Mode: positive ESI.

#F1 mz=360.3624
360.362 100 C25H46N+ (precursor)
91.055 44 C7H7+
268.300 26 C18H38N+ (C7H8 lost)
119.086 9 C9H11+
319.222 3
240.269 1
104.071 1
Annotation: The ion is C25H46N+. Class: Benzene and substituted derivatives. Elutes at 10.3 min.

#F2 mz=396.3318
89.060 100 C4H9O2+
133.086 65 C6H13O3+
239.149 35 C10H23O6+ (C10H23N lost)
379.305 25 C20H43O6+ (NH3 lost)
85.102 19 C6H13+
177.112 11 C8H17O4+
195.122 6 C8H19O5+
81.070 5 C6H9+
141.163 4 C10H21+
229.217 4
Annotation: C20H46NO6+; most likely C20H42O6 as [M+NH4]+. No structure assigned. Class: Organooxygen compounds. Elutes at 10.3 min.
Ranked candidates for C20H42O6 [M+NH4]+: 2-[2-[2-[2-(2-decoxyethoxy)ethoxy]ethoxy]ethoxy]ethanol, CCCCCCCCCCOCCOCCOCCOCCOCCO 52% | CCCCC(C)CCCCOCCOCCOCCOCCOCCO 6% | CCCCCCC(C)CCOCCOCCOCCOCCOCCO 5% | CC(C)CCCCCCCOCCOCCOCCOCCOCCO 4% | CCCCCC(C)CCCOCCOCCOCCOCCOCCO 4% | something else 29%

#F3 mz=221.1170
165.055 100 C9H9O3+ (C4H8 lost)
161.096 85 C11H13O+ (C2H4O2 lost)
221.117 81 C13H17O3+ (precursor)
179.107 75 C11H15O2+ (C2H2O lost)
175.112 21 C12H15O+ (CH2O2 lost)
137.060 18 C8H9O2+ (C5H8O lost)
203.107 16 C13H15O2+ (H2O lost)
133.101 9 C10H13+ (C3H4O3 lost)
119.085 5 C9H11+ (C4H6O3 lost)
193.122 4
Annotation: The ion is C13H17O3+. Elutes at 10.3 min.

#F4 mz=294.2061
221.117 100 C13H17O3+ (C4H11N lost)
203.107 40
161.096 39 C11H13O+ (C6H15NO2 lost)
165.055 19 C9H9O3+ (C8H19N lost)
175.112 10 C12H15O+ (C5H13NO2 lost)
179.107 9 C11H15O2+ (C6H13NO lost)
Annotation: The ion is C17H28NO3+. Class: Benzene and substituted derivatives. Elutes at 10.3 min.

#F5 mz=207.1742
207.174 100 C14H23O+ (precursor)
109.065 18 C7H9O+ (C7H14 lost)
81.070 13 C6H9+ (C8H14O lost)
107.086 8 C8H11+ (C6H12O lost)
151.112 6 C10H15O+ (C4H8 lost)
133.101 6 C10H13+ (C4H10O lost)
80.948 5
105.070 4 C8H9+ (C6H14O lost)
95.086 4 C7H11+ (C7H12O lost)
109.102 4 C8H13+ (C6H10O lost)
Annotation: The ion is C14H23O+. Elutes at 10.4 min.

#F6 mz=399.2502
199.073 100 C6H16O5P+
299.162 35 C12H28O6P+ (C6H12O lost)
101.096 26 C6H13O+
83.086 24 C6H11+
98.985 20 H4O4P+
143.010 18 C2H8O5P+
125.000 7 C2H6O4P+
399.251 5 C18H40O7P+ (precursor)
243.099 3 C8H20O6P+ (C10H20O lost)
225.088 2 C8H18O5P+ (C10H22O2 lost)
Annotation: C18H39O7P, seen as [M+H]+. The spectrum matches Tri(butoxyethyl)phosphate, CCCCOCCOP(=O)(OCCOCCCC)OCCOCCCC (MSI level 2). Belongs to Organic acids and derivatives / Organic phosphoric acids and derivatives. Elutes at 10.4 min.

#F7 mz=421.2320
421.232 100 C18H39NaO7P+ (precursor)
146.982 35 C2H5NaO4P+
321.143 31 C12H27NaO6P+ (C6H12O lost)
221.055 12 C6H15NaO5P+
203.044 6 C6H13NaO4P+
141.089 2 C6H14NaO2+
Annotation: C18H39NaO7P+; most likely C18H39O7P as [M+Na]+. No structure assigned. Class: Organic phosphoric acids and derivatives. Elutes at 10.4 min.
Ranked candidates for C18H39O7P [M+Na]+: Tri(butoxyethyl)phosphate, CCCCOCCOP(=O)(OCCOCCCC)OCCOCCCC 17% | something else 83%

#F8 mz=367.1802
274.122 100 C19H16NO+ (C6H7N lost)
246.128 62 C18H16N+ (C7H7NO lost)
259.099 53 C18H13NO+•
367.178 18 C25H23N2O+ (precursor)
273.115 16 C19H15NO+•
257.120 12 C19H15N+•
194.096 9 C14H12N+ (C11H11NO lost)
248.143 4
182.096 4
231.104 3
Annotation: C25H23N2O+; most likely C25H22N2O as [M+H]+. No structure assigned. Elutes at 10.4 min.

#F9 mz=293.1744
293.175 100 C17H25O4+ (precursor)
237.112 34 C13H17O4+ (C4H8 lost)
209.117 11 C12H17O3+ (C5H8O lost)
181.049 7 C9H9O4+ (C8H16 lost)
191.107 7 C12H15O2+ (C5H10O2 lost)
251.128 6 C14H19O4+ (C3H6 lost)
219.101 5 C13H15O3+ (C4H10O lost)
153.054 4 C8H9O3+ (C9H16O lost)
173.096 3 C12H13O+ (C5H12O3 lost)
149.133 3 C11H17+ (C6H8O4 lost)
Annotation: C17H25O4+; most likely C17H24O4 as [M+H]+. No structure assigned. Elutes at 10.4 min.

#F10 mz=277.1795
235.169 100 C15H23O2+ (C2H2O lost)
277.180 80 C17H25O3+ (precursor)
179.107 12 C11H15O2+ (C6H10O lost)
107.086 3
133.101 3
259.205 3
121.101 3
249.128 3
109.101 2
219.138 2
Annotation: The ion is C17H25O3+. Elutes at 10.4 min.

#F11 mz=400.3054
271.154 100 C14H23O5+ (C8H19N lost)
121.065 67 C8H9O+
89.060 44
165.091 43 C10H13O2+
320.256 26
133.086 23
209.117 10 C12H17O3+ (C10H25NO2 lost)
383.278 10
93.070 8 C7H9+
177.112 7
Annotation: The ion is C22H42NO5+. Class: Benzene and substituted derivatives. Elutes at 10.5 min.

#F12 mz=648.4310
103.039 100 C4H7O3+
87.045 48 C4H7O2+
291.232 23 C19H31O2+
89.060 17 C4H9O2+
247.205 16 C17H27O+
131.070 14 C6H11O3+
85.102 12 C6H13+
121.065 12 C8H9O+
133.086 12 C6H13O3+
175.097 10 C8H15O4+
Annotation: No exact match. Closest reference: Nonoxynol-9, CCCCCCCCCc1ccc(OCCOCCOCCOCCOCCOCCOCCOCCOCCO)cc1 ([M+NH4]+ 634.4525), shifted by +13.9793 (+O -H2). (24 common, 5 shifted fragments) Ion C33H62NO11+, neutral C33H58O11. The formula is firmer than the structure. Elutes at 10.6 min.

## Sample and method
Source given for the study: environmental samples
MS platform: Q Exactive
Preparation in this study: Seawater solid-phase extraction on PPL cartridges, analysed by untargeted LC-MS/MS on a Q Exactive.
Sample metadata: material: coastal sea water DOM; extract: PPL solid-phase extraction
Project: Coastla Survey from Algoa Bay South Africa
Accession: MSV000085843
